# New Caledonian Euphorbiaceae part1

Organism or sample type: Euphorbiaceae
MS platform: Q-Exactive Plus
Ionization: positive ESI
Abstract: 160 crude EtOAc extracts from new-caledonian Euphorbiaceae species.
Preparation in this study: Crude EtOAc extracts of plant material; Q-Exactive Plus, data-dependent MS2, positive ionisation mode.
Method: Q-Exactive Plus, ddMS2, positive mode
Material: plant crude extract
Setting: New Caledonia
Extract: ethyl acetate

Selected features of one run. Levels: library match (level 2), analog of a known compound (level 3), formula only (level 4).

{"title": 1, "precursorMz": 613.48, "charge": "1+", "retentionTimeS": 473, "m_z": [55.0549,57.0342,67.0548,69.0705,79.0547,81.0704,82.0736,83.0859,91.0546,93.0703,95.0859,96.0893,97.1015,105.0701,107.0858,109.1014,119.0856,121.1013,123.1170,131.0855,133.1012,135.1169,145.1010,147.1169,149.1325,157.1013,159.1169,161.1326,171.1166,173.1325,175.1484,185.1326,187.1483,199.1483,213.1643,259.2055], "I": [300,177,781,404,413,999,155,295,304,707,940,181,164,397,536,554,577,547,177,360,467,391,415,474,207,213,471,394,225,306,170,238,205,183,152,165], "ion": ["C4H7+","C3H5O+","C5H7+","C5H9+","C6H7+","C6H9+","","C6H11+","C7H7+","C7H9+","C7H11+","","C7H13+","C8H9+","C8H11+","C8H13+","C9H11+","","C9H15+","C10H11+","","","C11H13+","C11H15+","C11H17+","C12H13+","C12H15+","C12H17+","C13H15+","C13H17+","C13H19+","C14H17+","C14H19+","C15H19+","","C18H27O+"]}
Annotation: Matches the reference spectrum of DG 36:6: C39H64O5, ion [M+H]+.

{"title": 2, "precursorMz": 383.3313, "charge": "1+", "retentionTimeS": 479, "m_z": [67.0550,69.0706,79.0548,81.0705,83.0861,85.0655,93.0704,95.0860,97.1017,105.0703,107.0860,109.1016,119.0858,121.1015,123.1171,133.1014,135.1170,137.1327,145.1014,147.1172,149.1327,159.1168,161.1327,163.1485,173.1326,175.1485,187.1485,189.1640,201.1637,203.1800,213.1641,215.1794,217.1950,227.1796,229.1955,383.3312], "I": [200,342,120,849,204,174,545,999,152,286,617,819,369,543,396,326,614,136,201,430,427,306,470,210,236,262,200,219,158,151,111,132,116,113,132,214], "ion": ["C5H7+","C5H9+","C6H7+","C6H9+","C6H11+","","C7H9+","C7H11+","","C8H9+","C8H11+","C8H13+","C9H11+","","C9H15+","","","C10H17+","C11H13+","C11H15+","C11H17+","C12H15+","C12H17+","C12H19+","C13H17+","C13H19+","C14H19+","C14H21+","C15H21+","C15H23+","C16H21+","C16H23+","","","C17H25+","C27H43O+ precursor"]}
Annotation: 24-oxocholesterol (LMST01010133), C27H44O2, [M+H-H2O]+, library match (level 2). SMILES CC(C)C(=O)CCC(C)C1CCC2C3CC=C4CC(O)CCC4(C)C3CCC12C No standard was run, so an isomer is possible.

{"title": 3, "precursorMz": 601.4250, "charge": "1+", "retentionTimeS": 482, "m_z": [67.0550,69.0705,79.0548,81.0704,91.0547,93.0703,95.0497,95.0859,105.0702,107.0859,109.1015,119.0857,121.1014,123.0807,123.1171,131.0855,133.1013,135.1171,143.0856,145.1012,147.1169,157.1013,159.1168,169.1013,171.1170,173.1325,175.1481,183.1169,185.1327,187.1483,195.1166,197.1326,199.1484,209.1326,211.1481,223.1481], "I": [137,189,138,458,168,584,184,418,551,691,412,999,592,250,142,386,786,286,370,910,354,548,530,248,390,347,339,259,324,170,203,357,195,230,261,160], "ion": ["","","","","","C7H9+","","C7H11+","C8H9+","C8H11+","C8H13+","C9H11+","","","C9H15+","C10H11+","","","C11H11+","C11H13+","C11H15+","C12H13+","C12H15+","C13H13+","C13H15+","C13H17+","C13H19+","C14H15+","C14H17+","C14H19+","C15H15+","C15H17+","C15H19+","C16H17+","C16H19+","C17H19+"]}
Annotation: Formula C40H56O4, ion [M+H]+. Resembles Nostoxanthin (C(C=CC=C(C)C=CC=C(C)C=CC1=C(C)CC(O)C(O)C1(C)C)=C(C)C=CC=C(C)C=CC1=C(C)CC(O)C(O)C1(C)C) but not peak for peak; possibly an isomer.

{"title": 4, "precursorMz": 359.3149, "charge": "1+", "retentionTimeS": 483, "m_z": [55.0548,57.0341,57.0705,67.0548,69.0704,71.0860,81.0702,83.0859,85.0653,85.1015,93.0701,95.0858,97.1014,105.0700,107.0857,109.1011,111.1170,119.0856,121.1008,122.0965,123.1168,133.1009,135.1169,147.1167,149.1324], "I": [95,84,967,218,220,735,390,227,56,521,60,649,182,999,83,318,92,66,93,511,118,55,65,58,53], "ion": ["C4H7+","C3H5O+","C4H9+","C5H7+","C5H9+","C5H11+","C6H9+","C6H11+","C5H9O+","C6H13+","C7H9+","C7H11+","C7H13+","C8H9+","C8H11+","C8H13+","C8H15+","C9H11+","","","C9H15+","","","C11H15+","C11H17+"]}
Annotation: Ion C21H43O4+; neutral C21H42O4, RDBE 1; structure open.

{"title": 5, "precursorMz": 585.4285, "charge": "1+", "retentionTimeS": 485, "m_z": [67.0548,69.0704,79.0548,81.0703,89.0602,91.0546,93.0703,95.0496,95.0859,105.0702,107.0858,109.1013,117.0700,119.0857,121.1014,123.0803,131.0856,133.1011,135.1170,143.0855,145.1012,147.1168,157.1011,159.1167,161.1324,167.1065,169.1012,171.1167,173.1325,183.1167,185.1324,187.1476,197.1319,209.1328,211.1484,223.1485], "I": [166,214,209,579,277,184,640,209,445,606,543,494,143,917,738,184,339,649,219,265,999,373,489,570,181,288,218,364,284,208,284,144,275,214,149,153], "ion": ["","","","","","","C7H9+","","C7H11+","C8H9+","C8H11+","C8H13+","","C9H11+","","C8H11O+","C10H11+","","","C11H11+","C11H13+","C11H15+","C12H13+","C12H15+","C12H17+","","C13H13+","C13H15+","C13H17+","C14H15+","C14H17+","C14H19+","C15H17+","C16H17+","C16H19+","C17H19+"]}
Annotation: [M+H]+ of C40H56O3. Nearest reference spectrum Antheraxanthin, CC(C=CC=C(C)C=CC1=C(C)CC(O)CC1(C)C)=CC=CC=C(C)C=CC=C(C)C=CC12OC1(C)CC(O)CC2(C)C; the fit is partial, so an isomer is as likely.

{"title": 6, "precursorMz": 338.3419, "charge": "1+", "retentionTimeS": 503, "m_z": [55.0549,57.0706,67.0549,69.0705,71.0861,72.0814,79.0548,81.0704,83.0860,85.1016,86.0605,93.0703,95.0859,97.0652,97.1016,100.0760,107.0858,109.1014,111.0807,111.1171,114.0915,121.1013,123.1169,125.0962,125.1326,128.1071,135.1169,137.1325,139.1118,142.1224,149.1324,153.1274,163.1480,177.1634,303.3052,338.3412], "I": [326,720,224,961,505,80,87,468,999,246,151,189,517,262,879,280,213,349,241,354,264,341,155,165,86,139,364,61,88,83,230,65,106,64,70,57], "ion": ["C4H7+","C4H9+","C5H7+","C5H9+","C5H11+","","","C6H9+","C6H11+","C6H13+","C4H8NO+","C7H9+","C7H11+","C6H9O+","C7H13+","C5H10NO+","C8H11+","C8H13+","C7H11O+","C8H15+","C6H12NO+","","C9H15+","C8H13O+","C9H17+","C7H14NO+","","C10H17+","C9H15O+","","C11H17+","C10H17O+","C12H19+","","","C22H44NO+ precursor"]}
Annotation: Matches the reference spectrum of FA 22:1 amide: C22H43NO, ion [M+H]+. Double-bond position and branching are not determined.

{"title": 7, "precursorMz": 585.43, "charge": "1+", "retentionTimeS": 509, "m_z": [55.0549,67.0548,69.0704,79.0547,81.0704,89.0602,91.0545,93.0703,95.0494,95.0860,105.0701,107.0859,109.1016,119.0858,121.1013,123.0807,131.0856,133.1013,135.1169,143.0856,145.1012,147.1168,157.1013,159.1169,161.1326,167.1065,169.1008,171.1166,173.1323,175.1479,183.1172,185.1324,195.1169,197.1327,209.1334,211.1487], "I": [150,164,208,212,504,251,174,685,170,355,639,598,460,872,717,219,350,675,223,273,999,313,548,507,144,306,270,291,271,136,217,194,174,228,179,150], "ion": ["","","","","","","","C7H9+","","C7H11+","C8H9+","C8H11+","C8H13+","C9H11+","","C8H11O+","C10H11+","","","C11H11+","C11H13+","C11H15+","C12H13+","C12H15+","C12H17+","","C13H13+","C13H15+","C13H17+","C13H19+","C14H15+","C14H17+","C15H15+","C15H17+","C16H17+","C16H19+"]}
Annotation: Formula C40H56O3, ion [M+H]+. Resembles Antheraxanthin (CC(C=CC=C(C)C=CC1=C(C)CC(O)CC1(C)C)=CC=CC=C(C)C=CC=C(C)C=CC12OC1(C)CC(O)CC2(C)C) but not peak for peak; possibly an isomer.
